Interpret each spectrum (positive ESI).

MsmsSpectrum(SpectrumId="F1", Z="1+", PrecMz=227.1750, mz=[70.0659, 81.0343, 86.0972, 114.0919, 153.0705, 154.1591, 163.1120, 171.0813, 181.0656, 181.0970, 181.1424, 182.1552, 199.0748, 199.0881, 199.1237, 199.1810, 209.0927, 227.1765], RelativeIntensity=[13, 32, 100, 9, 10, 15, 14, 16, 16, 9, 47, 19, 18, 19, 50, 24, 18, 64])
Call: C12H23N2O2+; most likely C12H22N2O2 as [M+H]+. No structure assigned. tR 11.0 min.
Fragment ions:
- 227.1765 = C12H23N2O2+ precursor
- 199.1810 = C11H23N2O+
- 182.1552 = C11H20NO+
- 163.1120 = C11H15O+
- 154.1591 = C10H20N+
- 114.0919 = C6H12NO+
- 86.0972 = C5H12N+
- 81.0343 = C5H5O+
- 70.0659 = C4H8N+

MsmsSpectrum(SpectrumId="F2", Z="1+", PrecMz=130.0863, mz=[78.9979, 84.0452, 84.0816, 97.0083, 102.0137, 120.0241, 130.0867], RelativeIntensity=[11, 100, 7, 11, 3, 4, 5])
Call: The ion is C6H12NO2+. tR 10.8 min.
Fragment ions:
- 130.0867 = C6H12NO2+ precursor
- 84.0816 = C5H10N+
- 84.0452 = C4H6NO+

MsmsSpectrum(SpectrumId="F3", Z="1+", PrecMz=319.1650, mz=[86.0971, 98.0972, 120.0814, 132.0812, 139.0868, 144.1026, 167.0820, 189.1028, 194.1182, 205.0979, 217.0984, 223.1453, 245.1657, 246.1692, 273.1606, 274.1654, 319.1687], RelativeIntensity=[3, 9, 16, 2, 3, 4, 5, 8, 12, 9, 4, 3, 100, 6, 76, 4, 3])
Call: The ion is C17H23N2O4+. Likely class: Carboxylic acids and derivatives. tR 10.8 min.
Fragment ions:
- 319.1687 = C17H23N2O4+ precursor
- 273.1606 = C16H21N2O2+
- 245.1657 = C15H21N2O+
- 205.0979 = C11H13N2O2+
- 194.1182 = C11H16NO2+
- 189.1028 = C11H13N2O+
- 167.0820 = C8H11N2O2+
- 144.1026 = C7H14NO2+
- 120.0814 = C8H10N+
- 98.0972 = C6H12N+

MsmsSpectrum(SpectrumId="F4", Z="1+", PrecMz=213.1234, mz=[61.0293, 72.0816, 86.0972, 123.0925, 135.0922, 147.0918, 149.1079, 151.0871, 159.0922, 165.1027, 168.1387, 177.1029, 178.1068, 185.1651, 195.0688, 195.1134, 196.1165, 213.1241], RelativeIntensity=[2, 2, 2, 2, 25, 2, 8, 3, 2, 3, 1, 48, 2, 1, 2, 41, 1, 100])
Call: C10H17N2O3+; most likely C10H16N2O3 as [M+H]+. No structure assigned. Likely class: Diazines. tR 10.8 min.
Possible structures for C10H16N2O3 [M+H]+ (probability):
- Cc1cnc(C)c(CC(O)C(O)CO)n1 (in silico), p=8%
- 4-(5,6-dimethylpyrazin-2-yl)butane-1,2,3-triol, Cc1ncc(CC(O)C(O)CO)nc1C, p=7%
- Cc1cnc(CC(O)C(O)CO)c(C)n1 (in silico), p=4%
- something else, p=81%
Fragment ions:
- 213.1241 = C10H17N2O3+ precursor
- 195.1134 = C10H15N2O2+
- 177.1029 = C10H13N2O+
- 165.1027 = C9H13N2O+
- 151.0871 = C8H11N2O+
- 149.1079 = C9H13N2+
- 135.0922 = C8H11N2+
- 86.0972 = C5H12N+
- 72.0816 = C4H10N+
- 61.0293 = C2H5O2+

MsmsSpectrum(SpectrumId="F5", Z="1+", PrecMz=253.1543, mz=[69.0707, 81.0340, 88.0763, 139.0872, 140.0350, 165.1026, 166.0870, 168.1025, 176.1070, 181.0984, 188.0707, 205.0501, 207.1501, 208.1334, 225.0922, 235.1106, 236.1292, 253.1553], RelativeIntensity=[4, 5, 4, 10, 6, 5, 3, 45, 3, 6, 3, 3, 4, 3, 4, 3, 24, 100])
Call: The ion is C13H21N2O3+. tR 10.7 min.
Fragment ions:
- 253.1553 = C13H21N2O3+ precursor
- 236.1292 = C13H18NO3+
- 208.1334 = C12H18NO2+
- 207.1501 = C12H19N2O+
- 181.0984 = C9H13N2O2+
- 176.1070 = C11H14NO+
- 168.1025 = C9H14NO2+
- 166.0870 = C9H12NO2+
- 165.1026 = C9H13N2O+
- 140.0350 = C6H6NO3+
- 139.0872 = C7H11N2O+
- 88.0763 = C4H10NO+
- 81.0340 = C5H5O+
- 69.0707 = C5H9+

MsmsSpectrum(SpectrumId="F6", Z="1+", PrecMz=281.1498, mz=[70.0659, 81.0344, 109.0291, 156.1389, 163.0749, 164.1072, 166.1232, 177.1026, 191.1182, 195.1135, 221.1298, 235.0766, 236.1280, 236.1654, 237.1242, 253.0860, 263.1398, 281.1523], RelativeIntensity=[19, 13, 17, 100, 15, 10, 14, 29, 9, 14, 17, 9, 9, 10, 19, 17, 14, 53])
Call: Ion formula probably C14H21N2O4+. tR 10.8 min.
Fragment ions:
- 281.1523 = C14H21N2O4+ precursor
- 263.1398 = C14H19N2O3+
- 237.1242 = C12H17N2O3+
- 221.1298 = C12H17N2O2+
- 195.1135 = C10H15N2O2+
- 191.1182 = C11H15N2O+
- 177.1026 = C10H13N2O+
- 166.1232 = C10H16NO+
- 164.1072 = C10H14NO+
- 156.1389 = C9H18NO+
- 109.0291 = C6H5O2+
- 81.0344 = C5H5O+
- 70.0659 = C4H8N+

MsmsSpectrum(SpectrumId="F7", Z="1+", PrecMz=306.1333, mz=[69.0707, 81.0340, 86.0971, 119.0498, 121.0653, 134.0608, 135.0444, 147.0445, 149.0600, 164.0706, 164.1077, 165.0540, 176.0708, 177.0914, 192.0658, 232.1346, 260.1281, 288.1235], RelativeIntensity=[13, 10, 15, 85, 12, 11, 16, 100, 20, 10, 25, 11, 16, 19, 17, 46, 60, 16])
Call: The ion is C16H20NO5+. tR 10.7 min.
Fragment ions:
- 288.1235 = C16H18NO4+
- 232.1346 = C14H18NO2+
- 192.0658 = C10H10NO3+
- 177.0914 = C11H13O2+
- 176.0708 = C10H10NO2+
- 164.1077 = C10H14NO+
- 164.0706 = C9H10NO2+
- 149.0600 = C9H9O2+
- 147.0445 = C9H7O2+
- 135.0444 = C8H7O2+
- 134.0608 = C8H8NO+
- 121.0653 = C8H9O+
- 119.0498 = C8H7O+
- 86.0971 = C5H12N+
- 81.0340 = C5H5O+
- 69.0707 = C5H9+

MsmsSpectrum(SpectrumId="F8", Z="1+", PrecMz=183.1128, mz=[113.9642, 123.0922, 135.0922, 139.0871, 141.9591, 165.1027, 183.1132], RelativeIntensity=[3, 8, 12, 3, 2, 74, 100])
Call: The ion is C9H15N2O2+. tR 11.2 min.
Fragment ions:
- 183.1132 = C9H15N2O2+ precursor
- 165.1027 = C9H13N2O+
- 139.0871 = C7H11N2O+
- 135.0922 = C8H11N2+
- 123.0922 = C7H11N2+

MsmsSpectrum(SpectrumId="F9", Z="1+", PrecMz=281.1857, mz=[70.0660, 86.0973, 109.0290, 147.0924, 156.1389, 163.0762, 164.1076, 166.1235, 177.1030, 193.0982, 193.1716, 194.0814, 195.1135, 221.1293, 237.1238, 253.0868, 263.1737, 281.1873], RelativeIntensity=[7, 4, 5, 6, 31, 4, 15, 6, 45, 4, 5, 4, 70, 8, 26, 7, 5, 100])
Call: Ion formula probably C15H25N2O3+. tR 10.8 min.
Fragment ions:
- 281.1873 = C15H25N2O3+ precursor
- 237.1238 = C12H17N2O3+
- 221.1293 = C12H17N2O2+
- 195.1135 = C10H15N2O2+
- 194.0814 = C10H12NO3+
- 193.1716 = C12H21N2+
- 193.0982 = C10H13N2O2+
- 177.1030 = C10H13N2O+
- 166.1235 = C10H16NO+
- 164.1076 = C10H14NO+
- 163.0762 = C10H11O2+
- 156.1389 = C9H18NO+
- 147.0924 = C9H11N2+
- 109.0290 = C6H5O2+
- 86.0973 = C5H12N+
- 70.0660 = C4H8N+

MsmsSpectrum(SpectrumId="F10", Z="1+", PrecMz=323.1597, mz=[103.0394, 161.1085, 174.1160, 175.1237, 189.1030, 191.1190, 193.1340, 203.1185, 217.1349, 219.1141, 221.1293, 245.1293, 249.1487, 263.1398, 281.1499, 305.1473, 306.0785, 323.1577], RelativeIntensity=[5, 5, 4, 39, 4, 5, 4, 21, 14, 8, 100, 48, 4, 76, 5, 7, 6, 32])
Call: The ion is C16H23N2O5+. tR 11.0 min.
Fragment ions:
- 281.1499 = C14H21N2O4+
- 263.1398 = C14H19N2O3+
- 245.1293 = C14H17N2O2+
- 221.1293 = C12H17N2O2+
- 219.1141 = C12H15N2O2+
- 217.1349 = C13H17N2O+
- 203.1185 = C12H15N2O+
- 191.1190 = C11H15N2O+
- 189.1030 = C11H13N2O+
- 175.1237 = C11H15N2+
- 161.1085 = C10H13N2+
- 103.0394 = C4H7O3+

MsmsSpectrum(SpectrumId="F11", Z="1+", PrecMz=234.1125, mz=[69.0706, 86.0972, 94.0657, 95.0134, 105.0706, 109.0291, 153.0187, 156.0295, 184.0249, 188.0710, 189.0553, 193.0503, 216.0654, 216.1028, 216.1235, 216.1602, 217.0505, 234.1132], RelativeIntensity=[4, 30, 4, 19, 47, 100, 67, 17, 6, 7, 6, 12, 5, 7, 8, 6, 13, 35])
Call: The ion is C13H16NO3+. tR 10.7 min.
Fragment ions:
- 234.1132 = C13H16NO3+ precursor
- 216.1028 = C13H14NO2+
- 189.0553 = C11H9O3+
- 188.0710 = C11H10NO2+
- 109.0291 = C6H5O2+
- 105.0706 = C8H9+
- 95.0134 = C5H3O2+
- 94.0657 = C6H8N+
- 86.0972 = C5H12N+

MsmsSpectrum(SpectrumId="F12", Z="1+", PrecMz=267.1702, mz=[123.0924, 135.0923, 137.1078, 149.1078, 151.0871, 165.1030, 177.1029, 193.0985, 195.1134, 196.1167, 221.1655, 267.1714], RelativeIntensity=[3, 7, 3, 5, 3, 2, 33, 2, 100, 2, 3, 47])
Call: C14H23N2O3+; most likely C14H22N2O3 as [M+H]+. No structure assigned. tR 10.8 min.
Fragment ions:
- 267.1714 = C14H23N2O3+ precursor
- 195.1134 = C10H15N2O2+
- 177.1029 = C10H13N2O+
- 149.1078 = C9H13N2+
- 135.0923 = C8H11N2+

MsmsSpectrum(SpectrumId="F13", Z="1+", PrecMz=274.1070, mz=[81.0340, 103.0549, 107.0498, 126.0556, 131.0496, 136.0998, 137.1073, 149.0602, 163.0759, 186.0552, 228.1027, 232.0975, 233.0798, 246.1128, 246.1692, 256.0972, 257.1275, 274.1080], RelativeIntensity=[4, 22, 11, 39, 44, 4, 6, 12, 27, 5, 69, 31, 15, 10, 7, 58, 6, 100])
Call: C15H16NO4+; most likely C15H15NO4 as [M+H]+. No structure assigned. tR 10.9 min.
Fragment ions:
- 274.1080 = C15H16NO4+ precursor
- 256.0972 = C15H14NO3+
- 246.1128 = C14H16NO3+
- 232.0975 = C13H14NO3+
- 228.1027 = C14H14NO2+
- 186.0552 = C11H8NO2+
- 163.0759 = C10H11O2+
- 149.0602 = C9H9O2+
- 131.0496 = C9H7O+
- 126.0556 = C6H8NO2+
- 107.0498 = C7H7O+
- 103.0549 = C8H7+
- 81.0340 = C5H5O+

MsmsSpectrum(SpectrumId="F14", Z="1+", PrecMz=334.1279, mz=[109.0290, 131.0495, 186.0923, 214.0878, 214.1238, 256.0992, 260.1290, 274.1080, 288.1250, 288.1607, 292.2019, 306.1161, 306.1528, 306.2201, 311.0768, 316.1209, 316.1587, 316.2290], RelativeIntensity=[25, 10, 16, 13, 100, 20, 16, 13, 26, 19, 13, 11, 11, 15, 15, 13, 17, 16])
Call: The ion is C17H20NO6+. tR 10.7 min.
Fragment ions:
- 288.1250 = C16H18NO4+
- 274.1080 = C15H16NO4+
- 260.1290 = C15H18NO3+
- 214.1238 = C14H16NO+
- 214.0878 = C13H12NO2+
- 186.0923 = C12H12NO+
- 131.0495 = C9H7O+
- 109.0290 = C6H5O2+

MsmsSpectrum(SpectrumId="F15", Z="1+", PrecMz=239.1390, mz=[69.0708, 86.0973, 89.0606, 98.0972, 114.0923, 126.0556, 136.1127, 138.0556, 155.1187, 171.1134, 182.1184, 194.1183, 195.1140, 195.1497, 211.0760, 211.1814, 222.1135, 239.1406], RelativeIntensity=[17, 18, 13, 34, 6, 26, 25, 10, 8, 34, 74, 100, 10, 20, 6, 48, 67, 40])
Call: C12H19N2O3+; most likely C12H18N2O3 as [M+H]+. No structure assigned. tR 10.8 min.
Fragment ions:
- 239.1406 = C12H19N2O3+ precursor
- 222.1135 = C12H16NO3+
- 195.1497 = C11H19N2O+
- 195.1140 = C10H15N2O2+
- 194.1183 = C11H16NO2+
- 182.1184 = C10H16NO2+
- 171.1134 = C8H15N2O2+
- 155.1187 = C8H15N2O+
- 138.0556 = C7H8NO2+
- 136.1127 = C9H14N+
- 126.0556 = C6H8NO2+
- 114.0923 = C6H12NO+
- 98.0972 = C6H12N+
- 86.0973 = C5H12N+
- 69.0708 = C5H9+

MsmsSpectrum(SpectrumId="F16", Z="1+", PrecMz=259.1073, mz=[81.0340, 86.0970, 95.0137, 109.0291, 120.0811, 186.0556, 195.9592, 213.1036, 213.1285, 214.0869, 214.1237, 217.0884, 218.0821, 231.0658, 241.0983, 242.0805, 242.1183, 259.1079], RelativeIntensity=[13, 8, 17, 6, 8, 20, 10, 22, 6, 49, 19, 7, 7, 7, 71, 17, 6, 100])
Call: The ion is C14H15N2O3+. tR 10.6 min.
Fragment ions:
- 259.1079 = C14H15N2O3+ precursor
- 241.0983 = C14H13N2O2+
- 218.0821 = C12H12NO3+
- 214.0869 = C13H12NO2+
- 213.1036 = C13H13N2O+
- 186.0556 = C11H8NO2+
- 120.0811 = C8H10N+
- 109.0291 = C6H5O2+
- 95.0137 = C5H3O2+
- 81.0340 = C5H5O+

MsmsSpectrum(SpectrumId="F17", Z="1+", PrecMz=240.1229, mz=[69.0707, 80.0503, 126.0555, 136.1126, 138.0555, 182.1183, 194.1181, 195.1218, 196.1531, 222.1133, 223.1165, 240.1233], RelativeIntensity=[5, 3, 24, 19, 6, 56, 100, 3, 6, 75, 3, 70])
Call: The ion is C12H18NO4+. tR 10.7 min.
Fragment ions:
- 240.1233 = C12H18NO4+ precursor
- 222.1133 = C12H16NO3+
- 194.1181 = C11H16NO2+
- 182.1183 = C10H16NO2+
- 138.0555 = C7H8NO2+
- 136.1126 = C9H14N+
- 126.0555 = C6H8NO2+
- 69.0707 = C5H9+

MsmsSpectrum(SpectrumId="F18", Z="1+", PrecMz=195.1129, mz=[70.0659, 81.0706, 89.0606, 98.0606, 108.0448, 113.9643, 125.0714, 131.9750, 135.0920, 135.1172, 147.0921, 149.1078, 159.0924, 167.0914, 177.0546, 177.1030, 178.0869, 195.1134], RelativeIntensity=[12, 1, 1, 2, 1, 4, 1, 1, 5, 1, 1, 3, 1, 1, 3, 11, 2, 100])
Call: The ion is C10H15N2O2+. Possibly formed in the source. tR 10.6 min.
Fragment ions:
- 195.1134 = C10H15N2O2+ precursor
- 178.0869 = C10H12NO2+
- 177.1030 = C10H13N2O+
- 159.0924 = C10H11N2+
- 149.1078 = C9H13N2+
- 147.0921 = C9H11N2+
- 135.0920 = C8H11N2+
- 125.0714 = C6H9N2O+
- 108.0448 = C6H6NO+
- 98.0606 = C5H8NO+
- 81.0706 = C6H9+
- 70.0659 = C4H8N+

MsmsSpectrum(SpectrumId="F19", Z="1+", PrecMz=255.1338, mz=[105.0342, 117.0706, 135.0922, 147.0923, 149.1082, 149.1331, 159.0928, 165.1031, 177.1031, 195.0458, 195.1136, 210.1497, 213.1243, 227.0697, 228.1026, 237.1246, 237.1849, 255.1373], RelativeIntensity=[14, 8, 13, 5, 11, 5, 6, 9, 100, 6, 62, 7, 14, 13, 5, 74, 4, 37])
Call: C12H19N2O4+; most likely C12H18N2O4 as [M+H]+. No structure assigned. tR 11.1 min.
Fragment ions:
- 255.1373 = C12H19N2O4+ precursor
- 237.1246 = C12H17N2O3+
- 213.1243 = C10H17N2O3+
- 195.1136 = C10H15N2O2+
- 177.1031 = C10H13N2O+
- 165.1031 = C9H13N2O+
- 159.0928 = C10H11N2+
- 149.1331 = C11H17+
- 149.1082 = C9H13N2+
- 147.0923 = C9H11N2+
- 135.0922 = C8H11N2+
- 117.0706 = C9H9+
- 105.0342 = C7H5O+

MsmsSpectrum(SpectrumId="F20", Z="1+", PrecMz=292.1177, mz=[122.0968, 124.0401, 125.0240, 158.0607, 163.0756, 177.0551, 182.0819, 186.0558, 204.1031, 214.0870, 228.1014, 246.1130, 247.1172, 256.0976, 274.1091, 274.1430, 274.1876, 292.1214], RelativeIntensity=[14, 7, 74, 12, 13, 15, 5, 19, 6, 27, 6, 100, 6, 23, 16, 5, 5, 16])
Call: C15H18NO5+; most likely C15H17NO5 as [M+H]+. No structure assigned. tR 10.8 min.
Fragment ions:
- 292.1214 = C15H18NO5+ precursor
- 274.1091 = C15H16NO4+
- 256.0976 = C15H14NO3+
- 246.1130 = C14H16NO3+
- 214.0870 = C13H12NO2+
- 204.1031 = C12H14NO2+
- 186.0558 = C11H8NO2+
- 182.0819 = C9H12NO3+
- 177.0551 = C10H9O3+
- 163.0756 = C10H11O2+
- 158.0607 = C10H8NO+
- 125.0240 = C6H5O3+
- 124.0401 = C6H6NO2+
- 122.0968 = C8H12N+

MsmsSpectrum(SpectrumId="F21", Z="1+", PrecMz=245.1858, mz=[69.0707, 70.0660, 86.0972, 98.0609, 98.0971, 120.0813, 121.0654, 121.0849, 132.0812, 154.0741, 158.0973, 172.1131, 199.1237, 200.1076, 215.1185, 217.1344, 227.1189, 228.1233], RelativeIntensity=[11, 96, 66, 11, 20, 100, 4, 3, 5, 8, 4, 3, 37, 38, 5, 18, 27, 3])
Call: C12H25N2O3+; most likely C12H24N2O3 as [M+H]+. No structure assigned. tR 10.9 min.
Possible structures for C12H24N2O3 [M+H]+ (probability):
- Isoleucylisoleucine, CCC(C)C(N)C(=O)NC(C(=O)O)C(C)CC, p=8%
- H-Leu-Ile-OH, CCC(C)C(NC(=O)C(N)CC(C)C)C(=O)O, p=6%
- Leucylleucine, CC(C)CC(N)C(=O)NC(CC(C)C)C(=O)O, p=5%
- H-Ile-Leu-OH, CCC(C)C(N)C(=O)NC(CC(C)C)C(=O)O, p=4%
- something else, p=77%
Fragment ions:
- 132.0812 = C9H10N+
- 120.0813 = C8H10N+
- 98.0971 = C6H12N+
- 98.0609 = C5H8NO+
- 86.0972 = C5H12N+
- 70.0660 = C4H8N+
- 69.0707 = C5H9+

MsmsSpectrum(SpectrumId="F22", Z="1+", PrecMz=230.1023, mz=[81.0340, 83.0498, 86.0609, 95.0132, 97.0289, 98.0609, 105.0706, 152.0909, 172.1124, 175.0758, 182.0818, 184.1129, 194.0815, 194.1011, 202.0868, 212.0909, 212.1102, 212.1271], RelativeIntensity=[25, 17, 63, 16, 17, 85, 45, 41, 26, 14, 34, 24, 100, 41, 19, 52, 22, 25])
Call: The ion is C10H16NO5+. tR 11.0 min.
Fragment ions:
- 194.0815 = C10H12NO3+
- 182.0818 = C9H12NO3+
- 105.0706 = C8H9+
- 98.0609 = C5H8NO+
- 97.0289 = C5H5O2+
- 95.0132 = C5H3O2+
- 86.0609 = C4H8NO+
- 83.0498 = C5H7O+
- 81.0340 = C5H5O+

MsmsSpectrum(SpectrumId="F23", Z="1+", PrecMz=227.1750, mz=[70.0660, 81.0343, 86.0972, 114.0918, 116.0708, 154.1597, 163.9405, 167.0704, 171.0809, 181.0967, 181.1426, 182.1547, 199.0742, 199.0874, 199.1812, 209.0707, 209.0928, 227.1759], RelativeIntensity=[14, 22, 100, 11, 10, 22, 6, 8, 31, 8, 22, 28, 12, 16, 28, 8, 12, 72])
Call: C12H23N2O2+; most likely C12H22N2O2 as [M+H]+. No structure assigned. Likely class: Carboxylic acids and derivatives. tR 10.6 min.
Fragment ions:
- 227.1759 = C12H23N2O2+ precursor
- 199.1812 = C11H23N2O+
- 182.1547 = C11H20NO+
- 154.1597 = C10H20N+
- 116.0708 = C5H10NO2+
- 114.0918 = C6H12NO+
- 86.0972 = C5H12N+
- 81.0343 = C5H5O+
- 70.0660 = C4H8N+

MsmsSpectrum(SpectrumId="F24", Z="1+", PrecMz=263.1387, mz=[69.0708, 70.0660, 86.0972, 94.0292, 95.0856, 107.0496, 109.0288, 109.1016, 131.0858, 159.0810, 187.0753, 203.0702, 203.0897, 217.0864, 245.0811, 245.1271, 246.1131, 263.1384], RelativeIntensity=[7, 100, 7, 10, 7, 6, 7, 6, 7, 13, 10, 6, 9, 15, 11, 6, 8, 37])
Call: Ion formula probably C14H19N2O3+. tR 11.0 min.
Fragment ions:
- 263.1384 = C14H19N2O3+ precursor
- 246.1131 = C14H16NO3+
- 217.0864 = C13H13O3+
- 187.0753 = C12H11O2+
- 159.0810 = C11H11O+
- 131.0858 = C10H11+
- 109.1016 = C8H13+
- 109.0288 = C6H5O2+
- 107.0496 = C7H7O+
- 95.0856 = C7H11+
- 94.0292 = C5H4NO+
- 86.0972 = C5H12N+
- 70.0660 = C4H8N+
- 69.0708 = C5H9+

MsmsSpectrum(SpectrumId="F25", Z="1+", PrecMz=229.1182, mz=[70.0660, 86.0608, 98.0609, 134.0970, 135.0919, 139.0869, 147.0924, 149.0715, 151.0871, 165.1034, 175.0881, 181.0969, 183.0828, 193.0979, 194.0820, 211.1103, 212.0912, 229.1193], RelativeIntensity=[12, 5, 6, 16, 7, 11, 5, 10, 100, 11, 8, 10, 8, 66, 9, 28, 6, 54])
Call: C10H17N2O4+; most likely C10H16N2O4 as [M+H]+. No structure assigned. tR 10.8 min.
Fragment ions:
- 229.1193 = C10H17N2O4+ precursor
- 194.0820 = C10H12NO3+
- 193.0979 = C10H13N2O2+
- 175.0881 = C10H11N2O+
- 165.1034 = C9H13N2O+
- 151.0871 = C8H11N2O+
- 149.0715 = C8H9N2O+
- 147.0924 = C9H11N2+
- 139.0869 = C7H11N2O+
- 135.0919 = C8H11N2+
- 134.0970 = C9H12N+
- 98.0609 = C5H8NO+
- 86.0608 = C4H8NO+
- 70.0660 = C4H8N+

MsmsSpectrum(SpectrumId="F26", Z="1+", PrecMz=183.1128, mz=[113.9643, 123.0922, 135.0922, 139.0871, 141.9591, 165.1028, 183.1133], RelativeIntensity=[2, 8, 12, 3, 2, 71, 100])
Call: The ion is C9H15N2O2+. tR 10.8 min.
Fragment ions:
- 183.1133 = C9H15N2O2+ precursor
- 165.1028 = C9H13N2O+
- 139.0871 = C7H11N2O+
- 135.0922 = C8H11N2+
- 123.0922 = C7H11N2+

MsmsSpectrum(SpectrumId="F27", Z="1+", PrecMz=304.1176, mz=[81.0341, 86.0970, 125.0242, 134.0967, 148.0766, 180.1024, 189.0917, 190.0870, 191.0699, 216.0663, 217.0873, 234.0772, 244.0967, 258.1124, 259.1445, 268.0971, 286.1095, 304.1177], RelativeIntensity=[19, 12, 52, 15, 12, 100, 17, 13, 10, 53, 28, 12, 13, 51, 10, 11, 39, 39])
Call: Ion formula probably C16H18NO5+. tR 10.8 min.
Fragment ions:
- 304.1177 = C16H18NO5+ precursor
- 286.1095 = C16H16NO4+
- 268.0971 = C16H14NO3+
- 234.0772 = C12H12NO4+
- 217.0873 = C13H13O3+
- 216.0663 = C12H10NO3+
- 190.0870 = C11H12NO2+
- 189.0917 = C12H13O2+
- 180.1024 = C10H14NO2+
- 148.0766 = C9H10NO+
- 134.0967 = C9H12N+
- 125.0242 = C6H5O3+
- 86.0970 = C5H12N+
- 81.0341 = C5H5O+

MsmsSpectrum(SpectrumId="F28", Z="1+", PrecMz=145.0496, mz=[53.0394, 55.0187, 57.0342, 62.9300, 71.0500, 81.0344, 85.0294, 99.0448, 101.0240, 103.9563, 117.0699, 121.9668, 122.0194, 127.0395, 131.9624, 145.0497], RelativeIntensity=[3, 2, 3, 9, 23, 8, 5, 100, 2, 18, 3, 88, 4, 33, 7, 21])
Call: The ion is C6H9O4+. tR 10.8 min.
Fragment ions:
- 145.0497 = C6H9O4+ precursor
- 127.0395 = C6H7O3+
- 99.0448 = C5H7O2+
- 85.0294 = C4H5O2+
- 81.0344 = C5H5O+
- 71.0500 = C4H7O+

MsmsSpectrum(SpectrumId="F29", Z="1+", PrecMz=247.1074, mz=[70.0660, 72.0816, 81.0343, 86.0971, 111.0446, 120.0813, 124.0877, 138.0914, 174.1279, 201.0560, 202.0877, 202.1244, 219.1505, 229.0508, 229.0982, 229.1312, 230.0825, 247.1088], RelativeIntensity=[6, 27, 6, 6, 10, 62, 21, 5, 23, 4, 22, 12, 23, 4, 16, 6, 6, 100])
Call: The ion is C13H15N2O3+. tR 10.6 min.
Fragment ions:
- 247.1088 = C13H15N2O3+ precursor
- 230.0825 = C13H12NO3+
- 229.0982 = C13H13N2O2+
- 202.0877 = C12H12NO2+
- 201.0560 = C12H9O3+
- 138.0914 = C8H12NO+
- 120.0813 = C8H10N+
- 111.0446 = C6H7O2+
- 81.0343 = C5H5O+
- 72.0816 = C4H10N+
- 70.0660 = C4H8N+

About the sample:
Source given for the study: cereal vinegar sediment (food)
MS platform: Q Exactive HF-X
Preparation in this study: 100 mg sediment extracted with 80% methanol containing 2-chlorophenylalanine, bead grinding, ultrasonication, centrifugation, 0.22 um filtration. Vanquish UHPLC, HSS T3 column, Q Exactive HF-X, positive mode, DDA HCD.
Method: positive mode, HSS T3, Q Exactive HF-X
Extract: 80% methanol
Material: cereal vinegar sediment
Title: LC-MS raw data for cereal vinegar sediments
